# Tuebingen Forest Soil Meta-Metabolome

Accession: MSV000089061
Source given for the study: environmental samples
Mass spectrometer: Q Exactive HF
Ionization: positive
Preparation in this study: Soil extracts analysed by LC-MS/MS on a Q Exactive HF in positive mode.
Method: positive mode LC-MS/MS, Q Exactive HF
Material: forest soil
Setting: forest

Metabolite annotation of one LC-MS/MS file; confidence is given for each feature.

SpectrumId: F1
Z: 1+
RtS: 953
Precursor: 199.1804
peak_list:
  74.097: 100  # C4H12N+
  57.034: 29  # C3H5O+
  100.076: 27  # C5H10NO+ (C6H13N lost)
  199.181: 20  # C11H23N2O+ (precursor)
  98.072: 9
  83.086: 8  # C6H11+
  81.045: 8  # C4H5N2+
  72.045: 8  # C3H6NO+
  152.032: 6
  56.050: 6  # C3H6N+
  69.071: 6  # C5H9+
  146.081: 6
  145.101: 6
  159.117: 5
  55.055: 5  # C4H7+
  57.071: 5  # C4H9+
  75.100: 4
  161.082: 4
  69.034: 4
  173.095: 3
  157.100: 3
  119.085: 3
  164.033: 3
  143.086: 3
  95.061: 3
  155.084: 3
  79.055: 3
  68.050: 2
Annotation: Ion C11H23N2O+, likely [M+H]+ of C11H22N2O; structure open. Class: Organic carbonic acids and derivatives. Confidence 0.96.
Ranked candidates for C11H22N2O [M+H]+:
3-cyclohexyl-1,1-diethylurea, CCN(CC)C(=O)NC1CCCCC1 29%
something else 71%

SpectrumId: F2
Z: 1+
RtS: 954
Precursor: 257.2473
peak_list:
  57.071: 100  # C4H9+
  109.101: 51  # C8H13+
  71.086: 49  # C5H11+
  95.086: 49  # C7H11+
  147.117: 42
  81.070: 39  # C6H9+
  97.101: 39  # C7H13+
  161.132: 39
  55.055: 39  # C4H7+
  69.071: 37  # C5H9+
  211.108: 33
  201.164: 31
  133.101: 30
  175.148: 28
  119.086: 25
  85.102: 24  # C6H13+
  135.117: 24
  89.060: 23
  107.086: 22  # C8H11+
  149.132: 21
  187.148: 20
  121.101: 20
  83.086: 20  # C6H11+
  105.070: 19
  67.055: 19  # C5H7+
  219.898: 19
  103.076: 16  # C5H11O2+
  93.070: 16  # C7H9+
Annotation: Ion C16H33O2+, likely [M+H]+ of C16H32O2; structure open. Confidence 1.00.
Ranked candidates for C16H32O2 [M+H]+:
Palmitic acid, CCCCCCCCCCCCCCCC(=O)O 30%
something else 70%

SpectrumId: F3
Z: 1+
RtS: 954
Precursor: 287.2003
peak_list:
  191.179: 100  # C14H23+ (C5H4O2 lost)
  95.086: 36  # C7H11+
  109.102: 31  # C8H13+
  81.070: 29  # C6H9+
  287.200: 27  # C19H27O2+ (precursor)
  121.101: 25
  107.086: 24  # C8H11+
  135.117: 23
  147.117: 19
  133.101: 18
  213.127: 18
  119.085: 17  # C9H11+
  105.070: 17  # C8H9+
  149.096: 16  # C10H13O+
  192.182: 15
  69.070: 15  # C5H9+
  171.080: 14  # C12H11O+
  185.132: 14  # C14H17+
  227.141: 13
  93.070: 13  # C7H9+
  161.133: 12  # C12H17+
  149.132: 12  # C11H17+
  55.055: 12  # C4H7+
  163.112: 12  # C11H15O+
  67.055: 11  # C5H7+
  187.148: 11  # C14H19+
  173.132: 10
  163.148: 9  # C12H19+
Annotation: Composition C19H27O2+; not identified further. Confidence 1.00.

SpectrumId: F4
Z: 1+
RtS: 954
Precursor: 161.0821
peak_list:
  161.082: 100  # C8H9N4+ (precursor)
  120.056: 99  # C6H6N3+ (C2H3N lost)
  93.045: 84  # C5H5N2+ (C3H4N2 lost)
  68.050: 53  # C4H6N+ (C4H3N3 lost)
  133.065: 31
  96.045: 29
  121.064: 29  # C6H7N3+•
  79.030: 25  # C4H3N2+ (C4H6N2 lost)
  95.061: 25  # C5H7N2+ (C3H2N2 lost)
  134.071: 22  # C7H8N3+ (HCN lost)
  119.061: 20  # C7H7N2+ (CH2N2 lost)
  54.035: 20  # C3H4N+
  104.071: 13
  105.070: 12
  67.030: 12  # C3H3N2+ (C5H6N2 lost)
  92.050: 11  # C6H6N+ (C2H3N3 lost)
  69.045: 11  # C3H5N2+ (C5H4N2 lost)
  105.034: 10
  83.037: 9
  66.034: 9  # C4H4N+ (C4H5N3 lost)
  107.086: 9
  119.085: 9
  111.055: 8
  134.082: 8
  108.056: 7  # C5H6N3+ (C3H3N lost)
  146.082: 7
  78.034: 7  # C5H4N+ (C3H5N3 lost)
  136.051: 6
Annotation: Composition C8H9N4+; not identified further. Confidence 1.00.

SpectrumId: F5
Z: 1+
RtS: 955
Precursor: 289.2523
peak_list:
  191.180: 100  # C14H23+ (C6H10O lost)
  95.086: 29  # C7H11+
  135.117: 27
  109.101: 25  # C8H13+
  121.101: 25
  107.086: 21  # C8H11+
  81.070: 21  # C6H9+
  192.183: 20
  220.176: 18
  149.132: 15  # C11H17+
  161.131: 14
  119.085: 12  # C9H11+
  93.070: 12  # C7H9+
  69.070: 12  # C5H9+
  123.118: 11
  145.101: 10
  147.116: 10
  83.086: 10  # C6H11+
  133.101: 9
  105.070: 9  # C8H9+
  173.132: 8
  289.252: 7  # C20H33O+ (precursor)
  271.205: 7
  201.161: 7
  57.071: 7  # C4H9+
  215.143: 7
  131.085: 6
  159.115: 6
Annotation: Composition C20H33O+; not identified further. Confidence 1.00.

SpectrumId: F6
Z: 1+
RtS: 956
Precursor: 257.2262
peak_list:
  57.071: 100  # C4H9+
  257.226: 66  # C19H29+ (precursor)
  71.086: 50  # C5H11+
  109.101: 44  # C8H13+
  95.086: 43  # C7H11+
  161.132: 40  # C12H17+ (C7H12 lost)
  97.102: 35  # C7H13+
  69.071: 35  # C5H9+
  81.070: 35  # C6H9+
  147.117: 32
  55.055: 30  # C4H7+
  133.101: 30
  201.164: 27  # C15H21+ (C4H8 lost)
  107.086: 27  # C8H11+
  83.086: 26  # C6H11+
  149.133: 24  # C11H17+
  211.108: 23
  135.117: 23
  121.101: 22
  105.070: 22  # C8H9+
  175.149: 22  # C13H19+ (C6H10 lost)
  119.086: 20  # C9H11+
  89.060: 20
  85.102: 19  # C6H13+
  67.055: 18  # C5H7+
  93.070: 18  # C7H9+
  187.148: 17  # C14H19+ (C5H10 lost)
  123.117: 16
Annotation: Composition C19H29+; not identified further. Confidence 1.00.

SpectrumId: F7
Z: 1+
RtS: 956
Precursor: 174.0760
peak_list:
  57.034: 100  # C3H5O+
  174.076: 58  # C7H12NO4+ (precursor)
  148.097: 51
  56.050: 50  # C3H6N+
  146.081: 40  # C6H12NO3+ (CO lost)
  104.071: 35  # C4H10NO2+ (C3H2O2 lost)
  132.066: 30  # C5H10NO3+ (C2H2O lost)
  128.071: 27  # C6H10NO2+ (CH2O2 lost)
  88.022: 26
  132.078: 19
  132.090: 17
  131.086: 17
  158.081: 17
  86.061: 16  # C4H8NO+ (C3H4O3 lost)
  119.086: 14
  107.086: 13
  121.101: 12
  59.050: 11  # C3H7O+
  105.070: 10
  72.045: 10  # C3H6NO+
  159.117: 9
  169.034: 9
  105.055: 9  # C4H9O3+ (C3H3NO lost)
  133.101: 9
  87.044: 9  # C4H7O2+ (C3H5NO2 lost)
  98.060: 7  # C5H8NO+ (C2H4O3 lost)
  167.055: 7
  81.070: 7  # C6H9+ (CH3NO4 lost)
Annotation: Composition C7H12NO4+; not identified further. Confidence 0.98.
Ranked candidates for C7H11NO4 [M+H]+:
2-(2-oxobutanoylamino)propanoic acid, CCC(=O)C(=O)NC(C)C(=O)O 19%
something else 81%

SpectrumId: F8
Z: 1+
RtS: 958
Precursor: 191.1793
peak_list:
  191.179: 100  # C14H23+ (precursor)
  135.117: 87
  95.086: 64  # C7H11+ (C7H12 lost)
  121.101: 63
  109.101: 56  # C8H13+ (C6H10 lost)
  107.086: 50  # C8H11+ (C6H12 lost)
  149.133: 42  # C11H17+ (C3H6 lost)
  167.056: 40
  69.071: 36  # C5H9+
  93.070: 31  # C7H9+ (C7H14 lost)
  81.070: 22  # C6H9+
  104.071: 20
  147.117: 20
  57.071: 20  # C4H9+
  149.045: 16
  123.117: 15
  133.101: 15
  55.055: 15  # C4H7+
  136.120: 15
  169.035: 14
  79.055: 13  # C6H7+
  67.055: 12  # C5H7+
  56.050: 11
  149.059: 11
  105.070: 11  # C8H9+ (C6H14 lost)
  83.086: 11  # C6H11+
  151.024: 10
  97.102: 9  # C7H13+ (C7H10 lost)
Annotation: Composition C14H23+; not identified further. Confidence 1.00.

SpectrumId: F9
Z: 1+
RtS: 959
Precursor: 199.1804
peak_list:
  74.097: 100  # C4H12N+
  57.034: 29  # C3H5O+
  100.076: 25  # C5H10NO+ (C6H13N lost)
  199.180: 19  # C11H23N2O+ (precursor)
  98.072: 12
  152.032: 12
  83.086: 11  # C6H11+
  81.045: 8  # C4H5N2+
  55.055: 8  # C4H7+
  69.070: 7  # C5H9+
  72.045: 7  # C3H6NO+
  57.070: 6  # C4H9+
  146.081: 5
  145.101: 5
  75.100: 5
  161.082: 4
  129.069: 4
  126.016: 4
  114.055: 4
  69.034: 4
  117.102: 3
  98.060: 3
  157.101: 3
  159.116: 3
  71.086: 3
  179.092: 3
  164.032: 3
  95.086: 3
Annotation: Ion C11H23N2O+, likely [M+H]+ of C11H22N2O; structure open. Class: Organic carbonic acids and derivatives. Confidence 0.96.
Ranked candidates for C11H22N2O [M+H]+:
3-cyclohexyl-1,1-diethylurea, CCN(CC)C(=O)NC1CCCCC1 29%
something else 71%

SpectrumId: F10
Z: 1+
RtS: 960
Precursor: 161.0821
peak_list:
  120.056: 100  # C6H6N3+ (C2H3N lost)
  161.082: 95  # C8H9N4+ (precursor)
  93.045: 84  # C5H5N2+ (C3H4N2 lost)
  68.050: 55  # C4H6N+ (C4H3N3 lost)
  133.065: 34
  121.064: 33  # C6H7N3+•
  96.045: 30
  95.061: 25  # C5H7N2+ (C3H2N2 lost)
  79.030: 24  # C4H3N2+ (C4H6N2 lost)
  134.071: 23  # C7H8N3+ (HCN lost)
  119.061: 21  # C7H7N2+ (CH2N2 lost)
  54.035: 19  # C3H4N+
  104.071: 16
  105.070: 15
  105.034: 14
  92.050: 13  # C6H6N+ (C2H3N3 lost)
  67.030: 11  # C3H3N2+ (C5H6N2 lost)
  69.045: 11  # C3H5N2+ (C5H4N2 lost)
  83.037: 10
  66.035: 10  # C4H4N+ (C4H5N3 lost)
  56.050: 9  # C3H6N+
  134.081: 9
  107.086: 9
  119.086: 9
  111.056: 8
  146.082: 8
  108.056: 7  # C5H6N3+ (C3H3N lost)
  136.050: 7
Annotation: Composition C8H9N4+; not identified further. Confidence 1.00.

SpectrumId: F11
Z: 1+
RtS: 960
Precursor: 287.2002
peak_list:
  191.179: 100  # C14H23+ (C5H4O2 lost)
  95.086: 29  # C7H11+
  109.102: 25  # C8H13+
  81.070: 22  # C6H9+
  135.117: 22
  121.101: 20
  107.086: 20  # C8H11+
  287.201: 19  # C19H27O2+ (precursor)
  119.086: 18  # C9H11+
  69.071: 17  # C5H9+
  219.893: 16
  213.127: 16  # C15H17O+ (C4H10O lost)
  145.101: 15
  123.117: 15
  93.070: 15  # C7H9+
  149.096: 13  # C10H13O+
  161.132: 12  # C12H17+
  173.132: 12
  159.117: 11
  227.143: 10  # C16H19O+ (C3H8O lost)
  149.132: 10  # C11H17+
  131.086: 10
  133.102: 10
  157.101: 10  # C12H13+
  147.116: 10
  105.070: 9  # C8H9+
  163.111: 8  # C11H15O+
  187.149: 8  # C14H19+
Annotation: Composition C19H27O2+; not identified further. Confidence 1.00.
